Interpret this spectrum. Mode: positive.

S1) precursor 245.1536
  81.070 , 13 <C6H9+>
  83.086 , 11 <C6H11+>
  91.054 , 24 <C7H7+>
  97.101 , 8 <C7H13+>
  105.033 , 9 <C7H5O+>
  127.075 , 14 <C7H11O2+>
  159.117 , 46 <C12H15+ (C4H6O2 lost)>
  163.076 , 11 <C10H11O2+ (C6H10 lost)>
  227.143 , 13 <C16H19O+ (H2O lost)>
  245.154 , 100 <C16H21O2+ (precursor)>
Annotation: Ion formula C16H21O2+; adduct and structure open. (p = 1.00). It comes off at 10.0 min.

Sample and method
Source given for the study: environmental samples
Instrument: Q Exactive
Preparation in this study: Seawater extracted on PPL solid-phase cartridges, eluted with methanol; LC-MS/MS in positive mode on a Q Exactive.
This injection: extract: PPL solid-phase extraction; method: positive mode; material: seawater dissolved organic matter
Dataset: Marine DOM Hawaii K-Bay Survey
Tags: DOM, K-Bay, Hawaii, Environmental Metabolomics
